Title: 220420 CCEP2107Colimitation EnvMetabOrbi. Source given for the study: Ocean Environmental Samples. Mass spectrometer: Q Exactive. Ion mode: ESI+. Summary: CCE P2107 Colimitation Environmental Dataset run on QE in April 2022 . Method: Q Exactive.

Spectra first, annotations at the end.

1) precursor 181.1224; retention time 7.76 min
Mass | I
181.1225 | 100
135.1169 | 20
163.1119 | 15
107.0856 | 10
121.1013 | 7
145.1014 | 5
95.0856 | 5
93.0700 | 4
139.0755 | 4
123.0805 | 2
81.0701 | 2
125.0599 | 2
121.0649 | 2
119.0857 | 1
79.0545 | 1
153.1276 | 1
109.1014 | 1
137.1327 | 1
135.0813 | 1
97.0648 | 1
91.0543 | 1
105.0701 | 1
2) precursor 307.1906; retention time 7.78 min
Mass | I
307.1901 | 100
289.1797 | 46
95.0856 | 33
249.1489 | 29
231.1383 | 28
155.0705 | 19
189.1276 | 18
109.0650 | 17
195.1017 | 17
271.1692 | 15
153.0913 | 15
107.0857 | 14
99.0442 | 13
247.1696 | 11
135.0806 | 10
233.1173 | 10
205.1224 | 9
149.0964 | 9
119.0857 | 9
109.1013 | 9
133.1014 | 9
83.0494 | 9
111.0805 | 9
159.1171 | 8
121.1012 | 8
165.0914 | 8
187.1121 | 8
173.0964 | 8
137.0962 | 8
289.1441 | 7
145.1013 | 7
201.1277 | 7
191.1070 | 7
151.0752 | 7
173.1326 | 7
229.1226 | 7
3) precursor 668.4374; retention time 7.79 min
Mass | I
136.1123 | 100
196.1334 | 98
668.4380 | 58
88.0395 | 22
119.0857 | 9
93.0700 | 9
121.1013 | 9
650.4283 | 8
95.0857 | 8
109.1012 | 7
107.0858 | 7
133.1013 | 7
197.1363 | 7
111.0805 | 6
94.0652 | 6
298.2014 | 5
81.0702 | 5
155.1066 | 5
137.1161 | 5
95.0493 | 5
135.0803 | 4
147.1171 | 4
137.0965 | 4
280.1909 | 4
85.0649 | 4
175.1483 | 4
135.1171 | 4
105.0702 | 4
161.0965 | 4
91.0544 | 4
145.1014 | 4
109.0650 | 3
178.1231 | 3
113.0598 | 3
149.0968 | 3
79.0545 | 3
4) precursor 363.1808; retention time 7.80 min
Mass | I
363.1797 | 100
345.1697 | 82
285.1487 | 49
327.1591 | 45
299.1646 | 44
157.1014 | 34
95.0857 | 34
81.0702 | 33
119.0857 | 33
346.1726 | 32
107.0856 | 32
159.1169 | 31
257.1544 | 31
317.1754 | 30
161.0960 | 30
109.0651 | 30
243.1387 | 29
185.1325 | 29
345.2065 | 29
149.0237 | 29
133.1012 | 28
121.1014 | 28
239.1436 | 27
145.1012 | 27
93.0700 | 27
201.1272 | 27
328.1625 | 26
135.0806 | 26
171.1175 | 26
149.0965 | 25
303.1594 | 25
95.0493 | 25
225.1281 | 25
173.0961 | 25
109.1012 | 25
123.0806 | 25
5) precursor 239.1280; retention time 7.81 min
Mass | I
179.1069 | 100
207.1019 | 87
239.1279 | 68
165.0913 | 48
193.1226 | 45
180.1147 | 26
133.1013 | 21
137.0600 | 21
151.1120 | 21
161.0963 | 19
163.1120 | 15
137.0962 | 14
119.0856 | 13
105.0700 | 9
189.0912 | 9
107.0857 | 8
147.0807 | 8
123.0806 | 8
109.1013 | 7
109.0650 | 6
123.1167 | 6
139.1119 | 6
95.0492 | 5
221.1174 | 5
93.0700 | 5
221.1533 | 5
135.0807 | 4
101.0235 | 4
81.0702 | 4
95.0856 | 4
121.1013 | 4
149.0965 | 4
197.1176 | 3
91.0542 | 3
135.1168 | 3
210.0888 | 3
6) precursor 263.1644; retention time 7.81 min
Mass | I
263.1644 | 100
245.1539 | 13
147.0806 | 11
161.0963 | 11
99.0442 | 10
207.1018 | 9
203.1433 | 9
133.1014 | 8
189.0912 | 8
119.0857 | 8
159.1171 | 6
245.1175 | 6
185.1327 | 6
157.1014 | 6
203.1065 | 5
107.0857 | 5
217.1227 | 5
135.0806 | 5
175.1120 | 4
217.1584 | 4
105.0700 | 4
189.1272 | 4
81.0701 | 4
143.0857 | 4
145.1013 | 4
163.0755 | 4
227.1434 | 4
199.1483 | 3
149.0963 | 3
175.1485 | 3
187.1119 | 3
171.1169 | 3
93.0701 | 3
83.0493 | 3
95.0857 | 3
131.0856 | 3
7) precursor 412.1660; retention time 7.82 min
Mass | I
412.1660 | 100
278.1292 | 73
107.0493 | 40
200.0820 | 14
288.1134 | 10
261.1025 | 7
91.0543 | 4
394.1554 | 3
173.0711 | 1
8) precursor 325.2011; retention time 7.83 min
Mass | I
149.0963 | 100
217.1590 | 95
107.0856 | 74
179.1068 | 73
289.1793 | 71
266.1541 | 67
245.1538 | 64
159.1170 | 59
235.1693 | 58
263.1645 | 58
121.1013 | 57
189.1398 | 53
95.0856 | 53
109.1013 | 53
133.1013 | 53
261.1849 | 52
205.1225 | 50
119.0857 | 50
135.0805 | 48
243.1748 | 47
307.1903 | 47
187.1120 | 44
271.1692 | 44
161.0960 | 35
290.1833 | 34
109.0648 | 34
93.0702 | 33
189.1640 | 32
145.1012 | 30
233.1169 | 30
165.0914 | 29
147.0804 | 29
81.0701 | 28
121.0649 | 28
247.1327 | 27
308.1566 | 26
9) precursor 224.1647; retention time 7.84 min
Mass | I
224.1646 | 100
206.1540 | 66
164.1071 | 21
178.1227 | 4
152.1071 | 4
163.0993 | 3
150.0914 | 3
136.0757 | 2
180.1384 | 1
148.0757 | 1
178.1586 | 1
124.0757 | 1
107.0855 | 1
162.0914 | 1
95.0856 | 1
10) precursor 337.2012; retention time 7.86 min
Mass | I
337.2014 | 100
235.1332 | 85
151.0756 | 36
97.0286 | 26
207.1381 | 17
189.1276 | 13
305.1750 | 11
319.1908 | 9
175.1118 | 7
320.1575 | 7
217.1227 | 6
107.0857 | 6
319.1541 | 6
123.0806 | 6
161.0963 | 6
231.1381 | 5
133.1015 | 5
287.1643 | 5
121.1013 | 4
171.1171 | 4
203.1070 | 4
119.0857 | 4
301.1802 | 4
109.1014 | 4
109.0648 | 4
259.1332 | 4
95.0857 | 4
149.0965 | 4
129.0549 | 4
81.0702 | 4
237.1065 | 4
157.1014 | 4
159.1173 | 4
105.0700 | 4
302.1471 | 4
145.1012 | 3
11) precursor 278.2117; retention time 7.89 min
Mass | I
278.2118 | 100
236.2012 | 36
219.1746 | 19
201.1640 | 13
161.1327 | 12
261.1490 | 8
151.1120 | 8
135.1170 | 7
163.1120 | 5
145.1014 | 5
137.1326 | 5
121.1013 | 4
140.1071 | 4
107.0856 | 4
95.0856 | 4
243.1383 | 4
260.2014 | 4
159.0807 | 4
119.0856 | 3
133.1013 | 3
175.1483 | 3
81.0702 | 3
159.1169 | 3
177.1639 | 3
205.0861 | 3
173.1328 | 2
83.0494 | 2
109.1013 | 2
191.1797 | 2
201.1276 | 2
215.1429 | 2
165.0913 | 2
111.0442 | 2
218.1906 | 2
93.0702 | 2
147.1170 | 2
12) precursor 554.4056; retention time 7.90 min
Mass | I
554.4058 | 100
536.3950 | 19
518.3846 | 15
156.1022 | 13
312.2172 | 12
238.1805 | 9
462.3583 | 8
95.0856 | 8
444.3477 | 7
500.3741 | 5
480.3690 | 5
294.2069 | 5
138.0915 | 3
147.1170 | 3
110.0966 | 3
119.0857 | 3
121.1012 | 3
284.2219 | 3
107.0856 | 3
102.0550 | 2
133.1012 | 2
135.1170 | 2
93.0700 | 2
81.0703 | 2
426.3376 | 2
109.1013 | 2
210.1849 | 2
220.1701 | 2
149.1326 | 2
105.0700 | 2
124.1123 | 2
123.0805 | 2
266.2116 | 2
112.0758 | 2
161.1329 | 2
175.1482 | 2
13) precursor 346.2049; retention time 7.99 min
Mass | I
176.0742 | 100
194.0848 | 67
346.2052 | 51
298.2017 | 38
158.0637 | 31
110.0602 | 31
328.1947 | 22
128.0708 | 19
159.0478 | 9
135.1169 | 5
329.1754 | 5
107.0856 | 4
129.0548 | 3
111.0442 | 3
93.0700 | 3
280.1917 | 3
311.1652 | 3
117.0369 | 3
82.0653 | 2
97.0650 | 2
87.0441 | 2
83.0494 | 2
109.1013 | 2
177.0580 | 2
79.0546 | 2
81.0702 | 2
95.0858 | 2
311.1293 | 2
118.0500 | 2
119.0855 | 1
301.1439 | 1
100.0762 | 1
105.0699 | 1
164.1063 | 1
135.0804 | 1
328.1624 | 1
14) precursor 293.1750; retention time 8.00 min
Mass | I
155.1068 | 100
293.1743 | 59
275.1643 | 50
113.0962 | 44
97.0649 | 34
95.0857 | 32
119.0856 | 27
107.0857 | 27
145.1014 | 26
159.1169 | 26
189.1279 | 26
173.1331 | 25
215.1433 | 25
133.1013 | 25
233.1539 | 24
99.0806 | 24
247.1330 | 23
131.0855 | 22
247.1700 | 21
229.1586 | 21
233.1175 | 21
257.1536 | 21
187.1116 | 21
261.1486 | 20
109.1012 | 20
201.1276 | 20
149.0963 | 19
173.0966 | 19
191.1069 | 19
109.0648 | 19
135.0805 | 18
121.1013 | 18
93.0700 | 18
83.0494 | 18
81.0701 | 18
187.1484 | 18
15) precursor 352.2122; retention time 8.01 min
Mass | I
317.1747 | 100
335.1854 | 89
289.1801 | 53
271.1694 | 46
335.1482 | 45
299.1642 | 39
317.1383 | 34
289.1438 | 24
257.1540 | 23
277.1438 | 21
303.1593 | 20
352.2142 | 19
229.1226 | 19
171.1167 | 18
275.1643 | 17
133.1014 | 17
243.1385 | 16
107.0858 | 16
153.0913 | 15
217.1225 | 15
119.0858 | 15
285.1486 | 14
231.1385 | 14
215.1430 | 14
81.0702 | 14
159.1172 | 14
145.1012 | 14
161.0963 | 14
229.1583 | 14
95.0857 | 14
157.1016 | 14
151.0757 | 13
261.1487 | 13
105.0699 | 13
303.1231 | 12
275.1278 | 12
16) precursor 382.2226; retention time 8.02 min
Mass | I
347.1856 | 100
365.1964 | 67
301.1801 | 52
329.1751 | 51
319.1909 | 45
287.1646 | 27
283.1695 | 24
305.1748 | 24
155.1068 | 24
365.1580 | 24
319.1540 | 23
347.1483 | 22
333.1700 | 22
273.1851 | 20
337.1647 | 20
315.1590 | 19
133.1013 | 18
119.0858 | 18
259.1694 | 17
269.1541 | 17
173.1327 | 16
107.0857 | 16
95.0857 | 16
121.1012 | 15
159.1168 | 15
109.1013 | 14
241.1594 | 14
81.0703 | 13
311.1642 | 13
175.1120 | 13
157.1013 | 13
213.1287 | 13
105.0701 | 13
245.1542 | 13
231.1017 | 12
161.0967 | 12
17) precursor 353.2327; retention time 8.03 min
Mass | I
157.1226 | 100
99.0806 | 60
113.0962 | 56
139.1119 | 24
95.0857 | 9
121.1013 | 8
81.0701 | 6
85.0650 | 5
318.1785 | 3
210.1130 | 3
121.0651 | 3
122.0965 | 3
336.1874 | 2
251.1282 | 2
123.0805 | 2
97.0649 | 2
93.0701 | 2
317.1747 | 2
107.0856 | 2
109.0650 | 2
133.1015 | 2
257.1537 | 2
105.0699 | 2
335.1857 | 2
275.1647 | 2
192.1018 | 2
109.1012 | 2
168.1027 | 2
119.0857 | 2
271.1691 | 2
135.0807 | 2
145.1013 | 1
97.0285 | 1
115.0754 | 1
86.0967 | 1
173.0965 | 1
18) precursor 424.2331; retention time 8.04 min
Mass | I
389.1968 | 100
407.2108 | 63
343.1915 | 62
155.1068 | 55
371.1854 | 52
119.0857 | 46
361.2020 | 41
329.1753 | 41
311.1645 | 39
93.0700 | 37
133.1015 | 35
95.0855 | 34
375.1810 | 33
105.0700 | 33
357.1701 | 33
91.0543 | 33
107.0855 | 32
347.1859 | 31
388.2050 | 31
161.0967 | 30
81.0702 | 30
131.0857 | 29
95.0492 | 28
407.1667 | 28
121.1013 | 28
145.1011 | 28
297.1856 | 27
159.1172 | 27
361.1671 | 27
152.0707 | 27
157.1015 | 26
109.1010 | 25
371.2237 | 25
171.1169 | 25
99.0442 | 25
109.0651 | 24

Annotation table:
1 (181.1224): [M+H]+, C11H16O2, CC1(C)CCCC2(C)OC(=O)C=C12, Dihydroactinidiolide [level 2].
Assigned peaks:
79.0545 = C6H7+
81.0701 = C6H9+
91.0543 = C7H7+ (loss of C4H10O2)
93.0700 = C7H9+ (loss of C4H8O2)
95.0856 = C7H11+ (loss of C4H6O2)
97.0648 = C6H9O+ (loss of C5H8O)
105.0701 = C8H9+ (loss of C3H8O2)
107.0856 = C8H11+ (loss of C3H6O2)
109.1014 = C8H13+ (loss of C3H4O2)
119.0857 = C9H11+ (loss of C2H6O2)
121.0649 = C8H9O+ (loss of C3H8O)
121.1013 = C9H13+ (loss of C2H4O2)
123.0805 = C8H11O+ (loss of C3H6O)
125.0599 = C7H9O2+ (loss of C4H8)
135.1169 = C10H15+ (loss of CH2O2)
137.1327 = C10H17+ (loss of CO2)
139.0755 = C8H11O2+ (loss of C3H6)
153.1276 = C10H17O+ (loss of CO)
163.1119 = C11H15O+ (loss of H2O)
181.1225 = precursor
2 (307.1906): Ion formula C18H27O4+; adduct and structure open. Estimated probability 1.00.
Assigned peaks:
83.0494 = C5H7O+
95.0856 = C7H11+
99.0442 = C5H7O2+
107.0857 = C8H11+
109.0650 = C7H9O+
109.1013 = C8H13+
111.0805 = C7H11O+
119.0857 = C9H11+
121.1012 = C9H13+
135.0806 = C9H11O+
137.0962 = C9H13O+
149.0964 = C10H13O+
151.0752 = C9H11O2+
153.0913 = C9H13O2+
155.0705 = C8H11O3+
159.1171 = C12H15+
165.0914 = C10H13O2+
173.0964 = C12H13O+
173.1326 = C13H17+
187.1121 = C13H15O+
189.1276 = C13H17O+
191.1070 = C12H15O2+
195.1017 = C11H15O3+
201.1277 = C14H17O+
205.1224 = C13H17O2+
229.1226 = C15H17O2+ (loss of C3H10O2)
231.1383 = C15H19O2+ (loss of C3H8O2)
233.1173 = C14H17O3+ (loss of C4H10O)
247.1696 = C16H23O2+ (loss of C2H4O2)
249.1489 = C15H21O3+ (loss of C3H6O)
271.1692 = C18H23O2+ (loss of 2 H2O)
289.1797 = C18H25O3+ (loss of H2O)
307.1901 = precursor
3 (668.4374): Ion formula C36H62NO10+; adduct and structure open. Estimated probability 0.92.
Assigned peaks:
81.0702 = C6H9+
85.0649 = C5H9O+
88.0395 = C3H6NO2+
93.0700 = C7H9+
94.0652 = C6H8N+
95.0493 = C6H7O+
95.0857 = C7H11+
107.0858 = C8H11+
109.1012 = C8H13+
111.0805 = C7H11O+
119.0857 = C9H11+
121.1013 = C9H13+
135.0803 = C9H11O+
136.1123 = C9H14N+
137.0965 = C9H13O+
147.1171 = C11H15+
155.1066 = C9H15O2+
175.1483 = C13H19+
196.1334 = C11H18NO2+
280.1909 = C16H26NO3+
298.2014 = C16H28NO4+
650.4283 = C36H60NO9+ (loss of H2O)
668.4380 = precursor
4 (363.1808): Ion formula C20H27O6+; adduct and structure open. Estimated probability 1.00.
Assigned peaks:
81.0702 = C6H9+
93.0700 = C7H9+
95.0493 = C6H7O+
95.0857 = C7H11+
107.0856 = C8H11+
109.0651 = C7H9O+
109.1012 = C8H13+
119.0857 = C9H11+
121.1014 = C9H13+
123.0806 = C8H11O+
135.0806 = C9H11O+
149.0237 = C8H5O3+
149.0965 = C10H13O+
157.1014 = C12H13+
159.1169 = C12H15+
161.0960 = C11H13O+
171.1175 = C13H15+
173.0961 = C12H13O+
185.1325 = C14H17+
201.1272 = C14H17O+
225.1281 = C16H17O+
239.1436 = C17H19O+
243.1387 = C16H19O2+
257.1544 = C17H21O2+
285.1487 = C18H21O3+ (loss of C2H6O3)
299.1646 = C19H23O3+ (loss of CH2O2 + H2O)
303.1594 = C18H23O4+ (loss of C2H4O2)
317.1754 = C19H25O4+ (loss of CH2O2)
327.1591 = C20H23O4+ (loss of 2 H2O)
345.1697 = C20H25O5+ (loss of H2O)
363.1797 = precursor
5 (239.1280): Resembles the [M+H]+ spectrum of Methyl jasmonate (CCC=CCC1C(=O)CCC1CC(=O)OC, m/z 225.1485); the precursor differs by +O -H2. 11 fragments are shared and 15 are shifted. Likely C13H18O4, observed as [M+H]+. The scaffold is a hypothesis.
Assigned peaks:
81.0702 = C6H9+
91.0542 = C7H7+
93.0700 = C7H9+
95.0492 = C6H7O+
95.0856 = C7H11+
105.0700 = C8H9+
107.0857 = C8H11+
109.0650 = C7H9O+
109.1013 = C8H13+
119.0856 = C9H11+
121.1013 = C9H13+
123.0806 = C8H11O+
123.1167 = C9H15+
135.0807 = C9H11O+
137.0600 = C8H9O2+
137.0962 = C9H13O+
147.0807 = C10H11O+ (loss of C3H8O3)
149.0965 = C10H13O+ (loss of C3H6O3)
151.1120 = C10H15O+ (loss of C3H4O3)
161.0963 = C11H13O+ (loss of C2H6O3)
163.1120 = C11H15O+ (loss of C2H4O3)
165.0913 = C10H13O2+ (loss of C3H6O2)
179.1069 = C11H15O2+ (loss of C2H4O2)
189.0912 = C12H13O2+ (loss of CH6O2)
193.1226 = C12H17O2+ (loss of CH2O2)
207.1019 = C12H15O3+ (loss of CH4O)
221.1174 = C13H17O3+ (loss of H2O)
239.1279 = precursor
6 (263.1644): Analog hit: artemisinin | CC1CCC2C(C)C(=O)OC3OC4(C)CCC1C32OO4 | [M+H-H2O]+ | delta -1.9793 | +CH2 -O. 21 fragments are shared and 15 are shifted. That gives C16H23O3+. Treat the relationship as a lead only. Co-elutes with 8, which gives this ion as a fragment: possibly formed in the source.
Assigned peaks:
81.0701 = C6H9+
93.0701 = C7H9+
95.0857 = C7H11+
99.0442 = C5H7O2+
105.0700 = C8H9+
107.0857 = C8H11+
119.0857 = C9H11+
131.0856 = C10H11+
135.0806 = C9H11O+
143.0857 = C11H11+
147.0806 = C10H11O+
149.0963 = C10H13O+
157.1014 = C12H13+
159.1171 = C12H15+
161.0963 = C11H13O+
171.1169 = C13H15+ (loss of C3H8O3)
175.1120 = C12H15O+ (loss of C4H8O2)
175.1485 = C13H19+ (loss of C3H4O3)
185.1327 = C14H17+ (loss of C2H6O3)
187.1119 = C13H15O+ (loss of C3H8O2)
189.0912 = C12H13O2+ (loss of C4H10O)
189.1272 = C13H17O+ (loss of C3H6O2)
199.1483 = C15H19+ (loss of CH2O2 + H2O)
203.1433 = C14H19O+ (loss of C2H4O2)
207.1018 = C12H15O3+ (loss of C4H8)
217.1584 = C15H21O+ (loss of CH2O2)
227.1434 = C16H19O+ (loss of 2 H2O)
245.1539 = C16H21O2+ (loss of H2O)
263.1644 = precursor
7 (412.1660): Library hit: Coelenteramide; C25H21N3O3; [M+H]+; c1cc(O)ccc1CC(=O)Nc1ncc(-c2ccc(O)cc2)nc1Cc1ccccc1. Stereochemistry is not determined. Compound class: Benzene and substituted derivatives.
Assigned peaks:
91.0543 = C7H7+ benzyl/tropylium
107.0493 = C7H7O+ hydroxybenzyl
200.0820 = C11H10N3O+
261.1025 = C17H13N2O+ (piece *c1ncc(-c2ccc(O)cc2)nc1Cc1ccccc1)
278.1292 = C17H16N3O+ (piece *Nc1ncc(-c2ccc(O)cc2)nc1Cc1ccccc1)
288.1134 = C18H14N3O+
394.1554 = C25H20N3O2+ (loss of H2O)
412.1660 = precursor
8 (325.2011): Ion formula C18H29O5+; adduct and structure open.
Assigned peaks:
81.0701 = C6H9+
93.0702 = C7H9+
95.0856 = C7H11+
107.0856 = C8H11+
109.0648 = C7H9O+
109.1013 = C8H13+
119.0857 = C9H11+
121.0649 = C8H9O+
121.1013 = C9H13+
135.0805 = C9H11O+
147.0804 = C10H11O+
149.0963 = C10H13O+
159.1170 = C12H15+
161.0960 = C11H13O+
165.0914 = C10H13O2+
179.1068 = C11H15O2+
189.1640 = C14H21+
205.1225 = C13H17O2+
217.1590 = C15H21O+
235.1693 = C15H23O2+ (loss of C3H6O3)
243.1748 = C17H23O+ (loss of CH6O4)
245.1538 = C16H21O2+ (loss of C2H8O3)
247.1327 = C15H19O3+ (loss of C3H10O2)
261.1849 = C17H25O2+ (loss of CH2O2 + H2O)
263.1645 = C16H23O3+ (loss of C2H6O2)
271.1692 = C18H23O2+ (loss of 3 H2O)
289.1793 = C18H25O3+ (loss of 2 H2O)
307.1903 = C18H27O4+ (loss of H2O)
9 (224.1647): C13H22NO2+; most likely C13H21NO2 as [M+H]+. No structure assigned.
Assigned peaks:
150.0914 = C9H12NO+ (loss of C4H10O)
152.1071 = C9H14NO+ (loss of C4H8O)
164.1071 = C10H14NO+ (loss of C3H8O)
178.1227 = C11H16NO+ (loss of C2H6O)
206.1540 = C13H20NO+ (loss of H2O)
224.1646 = precursor
10 (337.2012): Ion formula C19H29O5+; adduct and structure open. Estimated probability 1.00.
Assigned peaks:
81.0702 = C6H9+
95.0857 = C7H11+
97.0286 = C5H5O2+
105.0700 = C8H9+
107.0857 = C8H11+
109.0648 = C7H9O+
109.1014 = C8H13+
119.0857 = C9H11+
121.1013 = C9H13+
123.0806 = C8H11O+
129.0549 = C6H9O3+
149.0965 = C10H13O+
151.0756 = C9H11O2+
157.1014 = C12H13+
159.1173 = C12H15+
161.0963 = C11H13O+
171.1171 = C13H15+
175.1118 = C12H15O+
189.1276 = C13H17O+
203.1070 = C13H15O2+
207.1381 = C13H19O2+
217.1227 = C14H17O2+
231.1381 = C15H19O2+
235.1332 = C14H19O3+
259.1332 = C16H19O3+ (loss of C3H10O2)
287.1643 = C18H23O3+ (loss of CH6O2)
301.1802 = C19H25O3+ (loss of 2 H2O)
305.1750 = C18H25O4+ (loss of CH4O)
319.1908 = C19H27O4+ (loss of H2O)
337.2014 = precursor
11 (278.2117): C17H28NO2+; most likely C17H27NO2 as [M+H]+. No structure assigned.
Assigned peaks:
81.0702 = C6H9+
83.0494 = C5H7O+
93.0702 = C7H9+
95.0856 = C7H11+
107.0856 = C8H11+
109.1013 = C8H13+
111.0442 = C6H7O2+
119.0856 = C9H11+
121.1013 = C9H13+
135.1170 = C10H15+
137.1326 = C10H17+
140.1071 = C8H14NO+
147.1170 = C11H15+
151.1120 = C10H15O+
159.1169 = C12H15+
161.1327 = C12H17+
163.1120 = C11H15O+
165.0913 = C10H13O2+
173.1328 = C13H17+
175.1483 = C13H19+
177.1639 = C13H21+
191.1797 = C14H23+ (loss of C3H5NO2)
201.1276 = C14H17O+ (loss of C3H11NO)
201.1640 = C15H21+ (loss of C2H7NO2)
215.1429 = C15H19O+ (loss of C2H9NO)
218.1906 = C15H24N+ (loss of C2H4O2)
219.1746 = C15H23O+ (loss of C2H5NO)
236.2012 = C15H26NO+ (loss of C2H2O)
260.2014 = C17H26NO+ (loss of H2O)
278.2118 = precursor
12 (554.4056): C31H56NO7+; most likely C31H55NO7 as [M+H]+. No structure assigned. Estimated probability 0.89.
Assigned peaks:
81.0703 = C6H9+
93.0700 = C7H9+
95.0856 = C7H11+
102.0550 = C4H8NO2+
105.0700 = C8H9+
107.0856 = C8H11+
109.1013 = C8H13+
110.0966 = C7H12N+
112.0758 = C6H10NO+
119.0857 = C9H11+
121.1012 = C9H13+
123.0805 = C8H11O+
124.1123 = C8H14N+
135.1170 = C10H15+
138.0915 = C8H12NO+
147.1170 = C11H15+
149.1326 = C11H17+
156.1022 = C8H14NO2+
161.1329 = C12H17+
175.1482 = C13H19+
210.1849 = C13H24NO+
220.1701 = C14H22NO+
238.1805 = C14H24NO2+
266.2116 = C16H28NO2+
284.2219 = C16H30NO3+
294.2069 = C17H28NO3+
312.2172 = C17H30NO4+
426.3376 = C28H44NO2+
444.3477 = C28H46NO3+
462.3583 = C28H48NO4+ (loss of C3H8O3)
480.3690 = C28H50NO5+ (loss of C3H6O2)
500.3741 = C31H50NO4+ (loss of 3 H2O)
518.3846 = C31H52NO5+ (loss of 2 H2O)
536.3950 = C31H54NO6+ (loss of H2O)
554.4058 = precursor
13 (346.2049): Tentative composition C17H32NO4S+.
Assigned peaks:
110.0602 = C6H8NO+
128.0708 = C6H10NO2+
135.1169 = C10H15+
158.0637 = C7H12NOS+
159.0478 = C7H11O2S+
176.0742 = C7H14NO2S+
194.0848 = C7H16NO3S+
298.2017 = C16H28NO4+ (loss of CH4S)
328.1947 = C17H30NO3S+ (loss of H2O)
346.2052 = precursor
14 (293.1750): Ion formula C17H25O4+; adduct and structure open.
Assigned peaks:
81.0701 = C6H9+
83.0494 = C5H7O+
93.0700 = C7H9+
95.0857 = C7H11+
97.0649 = C6H9O+
99.0806 = C6H11O+
107.0857 = C8H11+
109.0648 = C7H9O+
109.1012 = C8H13+
113.0962 = C7H13O+
119.0856 = C9H11+
121.1013 = C9H13+
131.0855 = C10H11+
135.0805 = C9H11O+
149.0963 = C10H13O+
155.1068 = C9H15O2+
159.1169 = C12H15+
173.0966 = C12H13O+
173.1331 = C13H17+
187.1116 = C13H15O+
187.1484 = C14H19+
189.1279 = C13H17O+
191.1069 = C12H15O2+
201.1276 = C14H17O+ (loss of C3H8O3)
215.1433 = C15H19O+ (loss of C2H6O3)
229.1586 = C16H21O+ (loss of CH2O2 + H2O)
233.1175 = C14H17O3+ (loss of C3H8O)
233.1539 = C15H21O2+ (loss of C2H4O2)
247.1330 = C15H19O3+ (loss of C2H6O)
247.1700 = C16H23O2+ (loss of CH2O2)
257.1536 = C17H21O2+ (loss of 2 H2O)
261.1486 = C16H21O3+ (loss of CH4O)
275.1643 = C17H23O3+ (loss of H2O)
293.1743 = precursor
15 (352.2122): C19H30NO5+; most likely C19H26O5 as [M+NH4]+. No structure assigned. Estimated probability 0.98.
Assigned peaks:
81.0702 = C6H9+
95.0857 = C7H11+
105.0699 = C8H9+
107.0858 = C8H11+
119.0858 = C9H11+
151.0757 = C9H11O2+
153.0913 = C9H13O2+
157.1016 = C12H13+
159.1172 = C12H15+
161.0963 = C11H13O+
171.1167 = C13H15+
215.1430 = C15H19O+
217.1225 = C14H17O2+
229.1583 = C16H21O+
231.1385 = C15H19O2+
243.1385 = C16H19O2+
257.1540 = C17H21O2+ (loss of C2H9NO3)
261.1487 = C16H21O3+ (loss of C3H9NO2)
271.1694 = C18H23O2+ (loss of CH7NO3)
275.1278 = C16H19O4+ (loss of C3H11NO)
275.1643 = C17H23O3+ (loss of C2H7NO2)
277.1438 = C16H21O4+ (loss of C3H9NO)
285.1486 = C18H21O3+ (loss of CH9NO2)
289.1438 = C17H21O4+ (loss of C2H9NO)
289.1801 = C18H25O3+ (loss of CH5NO2)
299.1642 = C19H23O3+ (loss of 2 H2O + NH3)
303.1593 = C18H23O4+ (loss of CH7NO)
317.1747 = C19H25O4+ (loss of H2O + NH3)
335.1854 = C19H27O5+ (loss of NH3)
352.2142 = precursor
16 (382.2226): C20H32NO6+; most likely C20H28O6 as [M+NH4]+. No structure assigned.
Assigned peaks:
81.0703 = C6H9+
95.0857 = C7H11+
105.0701 = C8H9+
107.0857 = C8H11+
109.1013 = C8H13+
119.0858 = C9H11+
121.1012 = C9H13+
155.1068 = C9H15O2+
157.1013 = C12H13+
159.1168 = C12H15+
161.0967 = C11H13O+
173.1327 = C13H17+
175.1120 = C12H15O+
241.1594 = C17H21O+
245.1542 = C16H21O2+
259.1694 = C17H23O2+
269.1541 = C18H21O2+
273.1851 = C18H25O2+
283.1695 = C19H23O2+ (loss of CH9NO4)
287.1646 = C18H23O3+ (loss of C2H9NO3)
301.1801 = C19H25O3+ (loss of CH7NO3)
305.1748 = C18H25O4+ (loss of C2H7NO2)
311.1642 = C20H23O3+ (loss of H9NO3)
315.1590 = C19H23O4+ (loss of CH9NO2)
319.1540 = C18H23O5+ (loss of C2H9NO)
319.1909 = C19H27O4+ (loss of CH5NO2)
329.1751 = C20H25O4+ (loss of 2 H2O + NH3)
333.1700 = C19H25O5+ (loss of CH7NO)
337.1647 = C18H25O6+ (loss of C2H7N)
347.1856 = C20H27O5+ (loss of H2O + NH3)
365.1964 = C20H29O6+ (loss of NH3)
17 (353.2327): Ion formula C20H33O5+; adduct and structure open. Estimated probability 0.96.
Assigned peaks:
81.0701 = C6H9+
85.0650 = C5H9O+
95.0857 = C7H11+
99.0806 = C6H11O+
113.0962 = C7H13O+
121.1013 = C9H13+
139.1119 = C9H15O+
157.1226 = C9H17O2+
18 (424.2331): Ion formula C22H34NO7+; adduct and structure open. Estimated probability 0.97.
Assigned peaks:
81.0702 = C6H9+
91.0543 = C7H7+
93.0700 = C7H9+
95.0492 = C6H7O+
95.0855 = C7H11+
99.0442 = C5H7O2+
105.0700 = C8H9+
107.0855 = C8H11+
109.0651 = C7H9O+
109.1010 = C8H13+
119.0857 = C9H11+
121.1013 = C9H13+
131.0857 = C10H11+
152.0707 = C8H10NO2+
155.1068 = C9H15O2+
157.1015 = C12H13+
159.1172 = C12H15+
161.0967 = C11H13O+
171.1169 = C13H15+
297.1856 = C20H25O2+
311.1645 = C20H23O3+
329.1753 = C20H25O4+ (loss of C2H9NO3)
343.1915 = C21H27O4+ (loss of CH7NO3)
347.1859 = C20H27O5+ (loss of C2H7NO2)
357.1701 = C21H25O5+ (loss of CH9NO2)
361.2020 = C21H29O5+ (loss of CH5NO2)
371.1854 = C22H27O5+ (loss of 2 H2O + NH3)
375.1810 = C21H27O6+ (loss of CH7NO)
389.1968 = C22H29O6+ (loss of H2O + NH3)
